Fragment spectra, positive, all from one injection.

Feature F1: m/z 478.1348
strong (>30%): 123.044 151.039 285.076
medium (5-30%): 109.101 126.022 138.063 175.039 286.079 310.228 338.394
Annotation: C22H24NO11+; most likely C22H20O11 as [M+NH4]+. No structure assigned. Confidence 0.92. Retention 207 s.
Fragment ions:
- m/z 285.076 C16H13O5+
- m/z 175.039 C10H7O3+
- m/z 151.039 C8H7O3+
- m/z 123.044 C7H7O2+
- m/z 109.101 C8H13+
Possible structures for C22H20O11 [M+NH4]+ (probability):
- O=C(O)C1OC(Oc2ccc3c(c2)OCC2c4cc5c(cc4OC32)OCO5)C(O)C(O)C1O (in silico) 0.18
- not listed 0.82

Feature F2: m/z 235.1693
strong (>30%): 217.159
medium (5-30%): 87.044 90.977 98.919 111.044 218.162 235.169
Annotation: C15H23O2+; most likely C15H22O2 as [M+H]+. No structure assigned. Confidence 0.84. Retention 222 s.
Fragment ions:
- m/z 235.169 C15H23O2+ precursor
- m/z 217.159 C15H21O+ loss of H2O
- m/z 111.044 C6H7O2+
- m/z 87.044 C4H7O2+

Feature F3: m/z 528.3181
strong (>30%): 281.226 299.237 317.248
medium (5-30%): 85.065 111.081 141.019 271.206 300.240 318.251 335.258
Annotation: C27H46NO9+; most likely C27H42O9 as [M+NH4]+. No structure assigned. Likely class: Steroids and steroid derivatives. Confidence 0.92. Retention 226 s.
Fragment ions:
- m/z 335.258 C21H35O3+
- m/z 317.248 C21H33O2+
- m/z 299.237 C21H31O+
- m/z 281.226 C21H29+
- m/z 271.206 C19H27O+
- m/z 141.019 C6H5O4+
- m/z 111.081 C7H11O+
- m/z 85.065 C5H9O+

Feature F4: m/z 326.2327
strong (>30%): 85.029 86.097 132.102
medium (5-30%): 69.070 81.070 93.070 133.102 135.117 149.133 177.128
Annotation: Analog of 3-hydroxylauroyl leucine (CCCCCCCCCC(O)CC(=O)NC(CC(C)C)C(=O)O); mass difference -4.0313, -H4. Formula C18H31NO4, [M+H]+. Treat the relationship as a lead only. Retention 237 s.
Fragment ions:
- m/z 177.128 C12H17O+
- m/z 132.102 C6H14NO2+
- m/z 93.070 C7H9+
- m/z 86.097 C5H12N+
- m/z 81.070 C6H9+
- m/z 69.070 C5H9+

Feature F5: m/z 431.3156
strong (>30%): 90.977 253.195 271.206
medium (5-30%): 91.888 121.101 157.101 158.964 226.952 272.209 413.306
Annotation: C27H43O4+; most likely C27H42O4 as [M+H]+. No structure assigned. Likely class: Steroids and steroid derivatives. Confidence 0.93. Retention 241 s.
Fragment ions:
- m/z 413.306 C27H41O3+ loss of H2O
- m/z 271.206 C19H27O+
- m/z 253.195 C19H25+
- m/z 157.101 C12H13+
- m/z 121.101 C9H13+

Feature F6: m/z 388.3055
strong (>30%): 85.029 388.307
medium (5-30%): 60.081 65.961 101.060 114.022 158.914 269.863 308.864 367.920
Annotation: [M+H]+ of CAR 14:0;O, C21H41NO5 (rule-based lipid annotation). The places of the oxygens and of any double bond are not determined. Retention 244 s.
Fragment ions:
- m/z 388.307 C21H42NO5+ precursor
- m/z 101.060 C5H9O2+
- m/z 85.029 C4H5O2+
- m/z 60.081 C3H10N+

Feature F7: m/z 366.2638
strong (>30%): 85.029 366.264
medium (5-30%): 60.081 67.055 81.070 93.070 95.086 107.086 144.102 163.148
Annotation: The ion is C21H36NO4+. Likely class: Fatty Acyls. Confidence 1.00. Retention 253 s.
Fragment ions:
- m/z 366.264 C21H36NO4+ precursor
- m/z 163.148 C12H19+
- m/z 144.102 C7H14NO2+
- m/z 107.086 C8H11+
- m/z 95.086 C7H11+
- m/z 93.070 C7H9+
- m/z 85.029 C4H5O2+
- m/z 81.070 C6H9+
- m/z 67.055 C5H7+
- m/z 60.081 C3H10N+

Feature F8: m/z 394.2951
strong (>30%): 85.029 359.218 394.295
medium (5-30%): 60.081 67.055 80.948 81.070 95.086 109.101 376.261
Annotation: The ion is C23H40NO4+. Likely class: Fatty Acyls. Confidence 1.00. Retention 275 s.
Fragment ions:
- m/z 394.295 C23H40NO4+ precursor
- m/z 376.261 C23H36O4+•
- m/z 109.101 C8H13+
- m/z 95.086 C7H11+
- m/z 85.029 C4H5O2+
- m/z 81.070 C6H9+
- m/z 67.055 C5H7+
- m/z 60.081 C3H10N+

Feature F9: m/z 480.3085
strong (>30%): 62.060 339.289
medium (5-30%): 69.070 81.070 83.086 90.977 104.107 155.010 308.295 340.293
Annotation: The ion is C23H47NO7P+. Likely class: Glycerophospholipids. Confidence 1.00. Retention 322 s.
Fragment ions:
- m/z 339.289 C21H39O3+
- m/z 308.295 C20H38NO+
- m/z 155.010 C3H8O5P+
- m/z 104.107 C5H14NO+
- m/z 83.086 C6H11+
- m/z 81.070 C6H9+
- m/z 69.070 C5H9+
- m/z 62.060 C2H8NO+

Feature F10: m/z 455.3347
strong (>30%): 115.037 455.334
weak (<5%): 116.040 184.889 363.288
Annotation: C24H48NaO6+; most likely C24H48O6 as [M+Na]+. No structure assigned. Confidence 0.98. Retention 355 s.
Fragment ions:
- m/z 455.334 C24H48NaO6+ precursor
- m/z 115.037 C3H8NaO3+

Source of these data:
Sample origin: Mus musculus
Acquired on: Q Exactive
Preparation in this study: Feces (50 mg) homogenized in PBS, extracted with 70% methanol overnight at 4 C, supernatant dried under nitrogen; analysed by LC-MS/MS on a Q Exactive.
Treatment: mono-colonized with Fusicatenibacter saccharivorans
Material: feces
Data set: Mono-Colonized GF Reporter Mice
MassIVE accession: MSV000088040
